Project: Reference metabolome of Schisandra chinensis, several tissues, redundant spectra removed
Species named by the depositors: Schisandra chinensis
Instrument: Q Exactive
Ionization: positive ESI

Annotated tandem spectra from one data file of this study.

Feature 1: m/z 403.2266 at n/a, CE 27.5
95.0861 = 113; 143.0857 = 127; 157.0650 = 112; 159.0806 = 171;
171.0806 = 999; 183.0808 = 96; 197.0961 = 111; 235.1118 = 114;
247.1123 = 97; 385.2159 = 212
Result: Tentative composition C27H31O3+. Confidence 0.84.
Peak assignments: 385.2159 C27H29O2+ (H2O lost); 247.1123 C18H15O+; 235.1118 C17H15O+; 197.0961 C14H13O+; 183.0808 C13H11O+; 171.0806 C12H11O+; 159.0806 C11H11O+; 157.0650 C11H9O+; 143.0857 C11H11+; 95.0861 C7H11+

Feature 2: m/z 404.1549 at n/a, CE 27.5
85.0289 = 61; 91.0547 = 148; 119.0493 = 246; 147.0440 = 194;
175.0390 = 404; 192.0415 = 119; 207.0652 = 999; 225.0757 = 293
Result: Ion C17H26NO10+, likely [M+NH4]+ of C17H22O10; structure open. Confidence 0.97.
Peak assignments: 225.0757 C11H13O5+; 207.0652 C11H11O4+; 192.0415 C10H8O4+•; 175.0390 C10H7O3+; 147.0440 C9H7O2+; 119.0493 C8H7O+; 91.0547 C7H7+; 85.0289 C4H5O2+
Candidates for C17H22O10 [M+NH4]+, with the chance of each: Sinapic acid O-glucoside, COc1cc(C=CC(=O)O)cc(OC)c1OC1OC(CO)C(O)C(O)C1O, p=44%; Sinapoylhexoside, COc1cc(C=CC(=O)OC2OC(CO)C(O)C(O)C2O)cc(OC)c1O, p=40%; other, p=16%

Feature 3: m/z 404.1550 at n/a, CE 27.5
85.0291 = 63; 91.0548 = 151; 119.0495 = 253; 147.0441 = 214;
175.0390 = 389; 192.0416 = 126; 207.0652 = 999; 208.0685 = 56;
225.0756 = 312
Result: Ion C17H26NO10+, likely [M+NH4]+ of C17H22O10; structure open. Class: Organooxygen compounds. Confidence 0.97.
Peak assignments: 225.0756 C11H13O5+; 207.0652 C11H11O4+; 192.0416 C10H8O4+•; 175.0390 C10H7O3+; 147.0441 C9H7O2+; 119.0495 C8H7O+; 91.0548 C7H7+; 85.0291 C4H5O2+
Candidates for C17H22O10 [M+NH4]+, with the chance of each: Sinapic acid O-glucoside, COc1cc(C=CC(=O)O)cc(OC)c1OC1OC(CO)C(O)C(O)C1O, p=44%; Sinapoylhexoside, COc1cc(C=CC(=O)OC2OC(CO)C(O)C(O)C2O)cc(OC)c1O, p=40%; other, p=16%

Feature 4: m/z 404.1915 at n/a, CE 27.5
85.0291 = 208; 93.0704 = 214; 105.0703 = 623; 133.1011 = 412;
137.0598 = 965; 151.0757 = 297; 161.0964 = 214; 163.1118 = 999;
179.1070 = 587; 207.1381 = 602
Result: Ion C18H30NO9+, likely [M+NH4]+ of C18H26O9; structure open. Confidence 0.96.
Peak assignments: 207.1381 C13H19O2+; 179.1070 C11H15O2+; 163.1118 C11H15O+; 161.0964 C11H13O+; 151.0757 C9H11O2+; 137.0598 C8H9O2+; 133.1011 C10H13+; 105.0703 C8H9+; 93.0704 C7H9+; 85.0291 C4H5O2+

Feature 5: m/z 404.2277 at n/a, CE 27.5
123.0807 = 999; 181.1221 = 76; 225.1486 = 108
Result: Ion C19H34NO8+, likely [M+NH4]+ of C19H30O8; structure open. Confidence 0.95.
Peak assignments: 225.1486 C13H21O3+; 181.1221 C11H17O2+; 123.0807 C8H11O+
Candidates for C19H30O8 [M+NH4]+, with the chance of each: CC1=CC(=O)CC(C)(C)C1C1OC1C(C)OC1OC(CO)C(O)C(O)C1O (in silico), p=7%; CC(=O)CCC1=C(C)C(=O)C(OC2OC(CO)C(O)C(O)C2O)CC1(C)C, p=6%; other, p=87%

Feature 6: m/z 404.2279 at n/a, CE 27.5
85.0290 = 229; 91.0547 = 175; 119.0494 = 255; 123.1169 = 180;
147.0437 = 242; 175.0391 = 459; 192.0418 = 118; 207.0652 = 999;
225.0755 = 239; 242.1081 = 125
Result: Ion C19H34NO8+, likely [M+NH4]+ of C19H30O8; structure open. Confidence 0.95.
Peak assignments: 207.0652 C11H11O4+; 192.0418 C10H8O4+•; 175.0391 C10H7O3+; 147.0437 C9H7O2+; 123.1169 C9H15+; 119.0494 C8H7O+; 91.0547 C7H7+; 85.0290 C4H5O2+
Candidates for C19H30O8 [M+NH4]+, with the chance of each: CC(=O)C=C(O)C1=C(C)CC(OC2OC(CO)C(O)C(O)C2O)CC1(C)C, p=19%; other, p=81%

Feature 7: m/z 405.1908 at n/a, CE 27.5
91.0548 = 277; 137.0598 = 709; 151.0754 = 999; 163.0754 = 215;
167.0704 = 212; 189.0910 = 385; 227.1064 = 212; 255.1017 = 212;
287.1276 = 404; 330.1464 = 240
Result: Ion C22H29O7+, likely [M+H]+ of C22H28O7; structure open. Confidence 0.94.
Peak assignments: 330.1464 C19H22O5+•; 287.1276 C17H19O4+; 255.1017 C16H15O3+; 227.1064 C15H15O2+; 189.0910 C12H13O2+; 167.0704 C9H11O3+; 163.0754 C10H11O2+; 151.0754 C9H11O2+; 137.0598 C8H9O2+; 91.0548 C7H7+

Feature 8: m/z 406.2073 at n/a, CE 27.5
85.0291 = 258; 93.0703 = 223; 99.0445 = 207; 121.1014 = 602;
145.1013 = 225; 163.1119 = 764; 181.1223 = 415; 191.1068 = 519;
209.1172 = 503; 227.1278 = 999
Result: Ion C18H32NO9+, likely [M+NH4]+ of C18H28O9; structure open. Confidence 0.97.
Peak assignments: 227.1278 C12H19O4+; 209.1172 C12H17O3+; 191.1068 C12H15O2+; 181.1223 C11H17O2+; 163.1119 C11H15O+; 145.1013 C11H13+; 121.1014 C9H13+; 99.0445 C5H7O2+; 93.0703 C7H9+; 85.0291 C4H5O2+
Candidates for C18H28O9 [M+NH4]+, with the chance of each: 12:4+3O fatty acyl hexoside, O=C(O)CC1CCC(=O)C1CC=CCCOC1OC(CO)C(O)C(O)C1O, p=6%; CC=CC(CC1C(=O)CCC1CC(=O)O)OC1OC(CO)C(O)C(O)C1O, p=5%; other, p=89%

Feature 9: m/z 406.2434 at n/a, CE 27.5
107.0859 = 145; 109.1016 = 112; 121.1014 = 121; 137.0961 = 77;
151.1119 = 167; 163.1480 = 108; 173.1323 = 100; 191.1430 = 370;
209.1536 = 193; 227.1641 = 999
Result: Ion C19H36NO8+, likely [M+NH4]+ of C19H32O8; structure open. Confidence 0.96.
Peak assignments: 227.1641 C13H23O3+; 209.1536 C13H21O2+; 191.1430 C13H19O+; 173.1323 C13H17+; 163.1480 C12H19+; 151.1119 C10H15O+; 137.0961 C9H13O+; 121.1014 C9H13+; 109.1016 C8H13+; 107.0859 C8H11+

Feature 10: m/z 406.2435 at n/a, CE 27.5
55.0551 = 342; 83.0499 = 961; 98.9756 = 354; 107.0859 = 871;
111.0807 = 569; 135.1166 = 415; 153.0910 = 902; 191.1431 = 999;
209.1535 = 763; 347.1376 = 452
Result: Ion C19H36NO8+, likely [M+NH4]+ of C19H32O8; structure open. Confidence 0.93.
Peak assignments: 209.1535 C13H21O2+; 191.1431 C13H19O+; 153.0910 C9H13O2+; 135.1166 C10H15+; 111.0807 C7H11O+; 107.0859 C8H11+; 83.0499 C5H7O+; 55.0551 C4H7+

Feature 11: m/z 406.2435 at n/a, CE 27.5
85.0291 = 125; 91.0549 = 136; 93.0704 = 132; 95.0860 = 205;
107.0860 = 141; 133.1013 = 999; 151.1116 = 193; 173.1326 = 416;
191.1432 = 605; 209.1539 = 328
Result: Ion C19H36NO8+, likely [M+NH4]+ of C19H32O8; structure open. Class: Prenol lipids. Confidence 0.95.
Peak assignments: 209.1539 C13H21O2+; 191.1432 C13H19O+; 173.1326 C13H17+; 151.1116 C10H15O+; 133.1013 C10H13+; 107.0860 C8H11+; 95.0860 C7H11+; 93.0704 C7H9+; 91.0549 C7H7+; 85.0291 C4H5O2+
Candidates for C19H32O8 [M+NH4]+, with the chance of each: CC(=O)CCC1=C(C)C(OC2OC(CO)C(O)C(O)C2O)C(O)CC1(C)C, p=6%; Icariside B8, CC(=O)CCC1=C(C)C(O)C(OC2OC(CO)C(O)C(O)C2O)CC1(C)C, p=6%; CC(=O)CCC1C(C)=CC(OC2OC(CO)C(O)C(O)C2O)C(O)C1(C)C, p=3%; other, p=85%

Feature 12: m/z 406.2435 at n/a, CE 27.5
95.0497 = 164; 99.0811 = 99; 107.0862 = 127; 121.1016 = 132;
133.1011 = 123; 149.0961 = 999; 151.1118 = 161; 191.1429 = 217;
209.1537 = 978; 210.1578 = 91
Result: Ion C19H36NO8+, likely [M+NH4]+ of C19H32O8; structure open. Confidence 0.98.
Peak assignments: 209.1537 C13H21O2+; 191.1429 C13H19O+; 151.1118 C10H15O+; 149.0961 C10H13O+; 133.1011 C10H13+; 121.1016 C9H13+; 107.0862 C8H11+; 99.0811 C6H11O+; 95.0497 C6H7O+

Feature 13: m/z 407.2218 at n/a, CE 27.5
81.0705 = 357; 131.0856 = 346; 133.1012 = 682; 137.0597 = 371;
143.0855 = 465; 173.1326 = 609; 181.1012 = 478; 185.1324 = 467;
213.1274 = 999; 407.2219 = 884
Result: Tentative composition C26H31O4+. Confidence 0.69.
Peak assignments: 407.2219 C26H31O4+ (precursor); 213.1274 C15H17O+; 185.1324 C14H17+; 181.1012 C14H13+; 173.1326 C13H17+; 143.0855 C11H11+; 137.0597 C8H9O2+; 133.1012 C10H13+; 131.0856 C10H11+; 81.0705 C6H9+

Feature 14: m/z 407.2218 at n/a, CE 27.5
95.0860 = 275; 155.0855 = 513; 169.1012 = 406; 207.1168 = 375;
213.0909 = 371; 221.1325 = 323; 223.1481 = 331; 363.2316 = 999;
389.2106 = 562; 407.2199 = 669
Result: Unassigned.

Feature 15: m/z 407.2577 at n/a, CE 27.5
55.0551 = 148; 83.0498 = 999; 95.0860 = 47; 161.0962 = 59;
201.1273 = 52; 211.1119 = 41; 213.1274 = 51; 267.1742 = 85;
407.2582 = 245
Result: Ion formula C27H35O3+; adduct and structure open. Confidence 0.98.
Peak assignments: 407.2582 C27H35O3+ (precursor); 267.1742 C19H23O+; 213.1274 C15H17O+; 211.1119 C15H15O+; 201.1273 C14H17O+; 161.0962 C11H13O+; 95.0860 C7H11+; 83.0498 C5H7O+; 55.0551 C4H7+

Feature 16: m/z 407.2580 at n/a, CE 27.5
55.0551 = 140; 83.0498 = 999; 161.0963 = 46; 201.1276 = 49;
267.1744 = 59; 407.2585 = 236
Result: Ion formula C27H35O3+; adduct and structure open. Confidence 0.98.
Peak assignments: 407.2585 C27H35O3+ (precursor); 267.1744 C19H23O+; 201.1276 C14H17O+; 161.0963 C11H13O+; 83.0498 C5H7O+; 55.0551 C4H7+

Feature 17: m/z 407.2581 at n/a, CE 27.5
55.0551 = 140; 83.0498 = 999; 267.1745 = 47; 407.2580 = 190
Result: Ion formula C27H35O3+; adduct and structure open. Confidence 0.98.
Peak assignments: 407.2580 C27H35O3+ (precursor); 267.1745 C19H23O+; 83.0498 C5H7O+; 55.0551 C4H7+

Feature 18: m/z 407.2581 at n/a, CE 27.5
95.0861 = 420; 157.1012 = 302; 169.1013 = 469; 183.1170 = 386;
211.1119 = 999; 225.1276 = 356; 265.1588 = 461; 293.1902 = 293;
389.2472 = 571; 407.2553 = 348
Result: Ion formula C27H35O3+; adduct and structure open. Confidence 0.98.
Peak assignments: 407.2553 C27H35O3+ (precursor); 389.2472 C27H33O2+ (H2O lost); 293.1902 C21H25O+; 265.1588 C19H21O+; 225.1276 C16H17O+; 211.1119 C15H15O+; 183.1170 C14H15+; 169.1013 C13H13+; 157.1012 C12H13+; 95.0861 C7H11+

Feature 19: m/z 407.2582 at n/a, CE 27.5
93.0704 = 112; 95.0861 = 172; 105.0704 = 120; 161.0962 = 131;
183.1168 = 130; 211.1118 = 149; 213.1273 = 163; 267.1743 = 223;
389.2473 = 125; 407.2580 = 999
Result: Ion formula C27H35O3+; adduct and structure open. Class: Steroids and steroid derivatives. Confidence 0.98.
Peak assignments: 407.2580 C27H35O3+ (precursor); 389.2473 C27H33O2+ (H2O lost); 267.1743 C19H23O+; 213.1273 C15H17O+; 211.1118 C15H15O+; 183.1168 C14H15+; 161.0962 C11H13O+; 105.0704 C8H9+; 95.0861 C7H11+; 93.0704 C7H9+

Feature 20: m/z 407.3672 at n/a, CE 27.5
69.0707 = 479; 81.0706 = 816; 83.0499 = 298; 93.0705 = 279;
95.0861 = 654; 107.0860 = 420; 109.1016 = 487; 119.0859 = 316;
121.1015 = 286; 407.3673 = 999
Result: Ion formula C30H47+; adduct and structure open. Confidence 0.97.
Peak assignments: 407.3673 C30H47+ (precursor); 121.1015 C9H13+; 119.0859 C9H11+; 109.1016 C8H13+; 107.0860 C8H11+; 95.0861 C7H11+; 93.0705 C7H9+; 81.0706 C6H9+; 69.0707 C5H9+

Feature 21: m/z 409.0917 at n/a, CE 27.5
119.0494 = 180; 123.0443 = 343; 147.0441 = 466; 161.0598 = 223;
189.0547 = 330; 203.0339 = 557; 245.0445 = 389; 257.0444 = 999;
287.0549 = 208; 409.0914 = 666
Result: Ion formula C22H17O8+; adduct and structure open. Class: Flavonoids. Confidence 0.99.
Peak assignments: 409.0914 C22H17O8+ (precursor); 287.0549 C15H11O6+; 257.0444 C14H9O5+; 245.0445 C13H9O5+; 203.0339 C11H7O4+; 189.0547 C11H9O3+; 161.0598 C10H9O2+; 147.0441 C9H7O2+; 123.0443 C7H7O2+; 119.0494 C8H7O+

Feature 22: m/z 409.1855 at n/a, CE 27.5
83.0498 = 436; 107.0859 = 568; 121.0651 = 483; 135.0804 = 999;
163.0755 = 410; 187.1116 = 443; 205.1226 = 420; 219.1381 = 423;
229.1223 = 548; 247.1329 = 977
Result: Ion formula C21H29O8+; adduct and structure open. Confidence 0.91.
Peak assignments: 247.1329 C15H19O3+; 229.1223 C15H17O2+; 219.1381 C14H19O2+; 205.1226 C13H17O2+; 187.1116 C13H15O+; 163.0755 C10H11O2+; 135.0804 C9H11O+; 121.0651 C8H9O+; 107.0859 C8H11+; 83.0498 C5H7O+

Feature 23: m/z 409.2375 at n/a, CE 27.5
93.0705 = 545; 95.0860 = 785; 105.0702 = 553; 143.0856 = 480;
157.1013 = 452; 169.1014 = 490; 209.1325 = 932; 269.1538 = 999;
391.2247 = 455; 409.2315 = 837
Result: No confident match or formula.

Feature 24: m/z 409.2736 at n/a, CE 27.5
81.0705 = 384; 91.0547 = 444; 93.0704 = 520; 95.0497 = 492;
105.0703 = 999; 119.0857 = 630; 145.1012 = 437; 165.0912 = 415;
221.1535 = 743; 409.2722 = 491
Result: Ion C27H37O3+, likely [M+H]+ of C27H36O3; structure open. Confidence 0.80.
Peak assignments: 409.2722 C27H37O3+ (precursor); 221.1535 C14H21O2+; 165.0912 C10H13O2+; 145.1012 C11H13+; 119.0857 C9H11+; 105.0703 C8H9+; 95.0497 C6H7O+; 93.0704 C7H9+; 91.0547 C7H7+; 81.0705 C6H9+
Candidates for C27H36O3 [M+H]+, with the chance of each: Apo-10'-violaxanthal, CC(C=CC=O)=CC=CC=C(C)C=CC=C(C)C=CC12OC1(C)CC(O)CC2(C)C, p=23%; CC(C=CC=O)=CC=CC=C(C)C=CC=C(C)C1C=C2C(C)(C)CC(O)CC2(C)O1 (in silico), p=5%; CC(=O)CCCC(C)(C)C(=O)C=CC(C)=CC=CC(C)=CC=CC=C(C)C=CC=O, p=3%; other, p=69%

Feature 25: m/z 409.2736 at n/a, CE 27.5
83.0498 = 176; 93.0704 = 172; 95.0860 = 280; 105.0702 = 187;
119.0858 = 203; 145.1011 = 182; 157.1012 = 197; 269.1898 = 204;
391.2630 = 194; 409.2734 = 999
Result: Ion formula C27H37O3+; adduct and structure open. Confidence 1.00.
Peak assignments: 409.2734 C27H37O3+ (precursor); 391.2630 C27H35O2+ (H2O lost); 269.1898 C19H25O+; 157.1012 C12H13+; 145.1011 C11H13+; 119.0858 C9H11+; 105.0702 C8H9+; 95.0860 C7H11+; 93.0704 C7H9+; 83.0498 C5H7O+

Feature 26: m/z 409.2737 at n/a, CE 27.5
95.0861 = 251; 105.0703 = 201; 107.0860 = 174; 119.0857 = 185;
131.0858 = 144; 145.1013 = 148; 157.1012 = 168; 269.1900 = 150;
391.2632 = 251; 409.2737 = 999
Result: Ion formula C27H37O3+; adduct and structure open. Confidence 1.00.
Peak assignments: 409.2737 C27H37O3+ (precursor); 391.2632 C27H35O2+ (H2O lost); 269.1900 C19H25O+; 157.1012 C12H13+; 145.1013 C11H13+; 131.0858 C10H11+; 119.0857 C9H11+; 107.0860 C8H11+; 105.0703 C8H9+; 95.0861 C7H11+

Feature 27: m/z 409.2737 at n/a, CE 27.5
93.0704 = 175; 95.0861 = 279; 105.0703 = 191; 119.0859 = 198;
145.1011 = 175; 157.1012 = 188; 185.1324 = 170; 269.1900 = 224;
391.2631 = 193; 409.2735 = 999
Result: Ion formula C27H37O3+; adduct and structure open. Confidence 1.00.
Peak assignments: 409.2735 C27H37O3+ (precursor); 391.2631 C27H35O2+ (H2O lost); 269.1900 C19H25O+; 185.1324 C14H17+; 157.1012 C12H13+; 145.1011 C11H13+; 119.0859 C9H11+; 105.0703 C8H9+; 95.0861 C7H11+; 93.0704 C7H9+

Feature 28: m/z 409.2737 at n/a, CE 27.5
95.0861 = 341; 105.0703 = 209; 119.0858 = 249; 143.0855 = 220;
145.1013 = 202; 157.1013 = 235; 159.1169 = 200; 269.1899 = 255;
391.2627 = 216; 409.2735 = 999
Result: Ion formula C27H37O3+; adduct and structure open. Confidence 1.00.
Peak assignments: 409.2735 C27H37O3+ (precursor); 391.2627 C27H35O2+ (H2O lost); 269.1899 C19H25O+; 159.1169 C12H15+; 157.1013 C12H13+; 145.1013 C11H13+; 143.0855 C11H11+; 119.0858 C9H11+; 105.0703 C8H9+; 95.0861 C7H11+

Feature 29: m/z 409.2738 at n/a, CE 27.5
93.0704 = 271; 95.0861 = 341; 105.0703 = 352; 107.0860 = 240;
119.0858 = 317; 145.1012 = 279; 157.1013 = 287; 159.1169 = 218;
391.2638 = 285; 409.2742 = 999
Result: Ion formula C27H37O3+; adduct and structure open. Confidence 1.00.
Peak assignments: 409.2742 C27H37O3+ (precursor); 391.2638 C27H35O2+ (H2O lost); 159.1169 C12H15+; 157.1013 C12H13+; 145.1012 C11H13+; 119.0858 C9H11+; 107.0860 C8H11+; 105.0703 C8H9+; 95.0861 C7H11+; 93.0704 C7H9+

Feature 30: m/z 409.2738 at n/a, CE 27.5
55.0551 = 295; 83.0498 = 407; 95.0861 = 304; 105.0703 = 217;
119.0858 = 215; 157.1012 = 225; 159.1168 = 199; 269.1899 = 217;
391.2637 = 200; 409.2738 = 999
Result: Ion formula C27H37O3+; adduct and structure open. Confidence 1.00.
Peak assignments: 409.2738 C27H37O3+ (precursor); 391.2637 C27H35O2+ (H2O lost); 269.1899 C19H25O+; 159.1168 C12H15+; 157.1012 C12H13+; 119.0858 C9H11+; 105.0703 C8H9+; 95.0861 C7H11+; 83.0498 C5H7O+; 55.0551 C4H7+
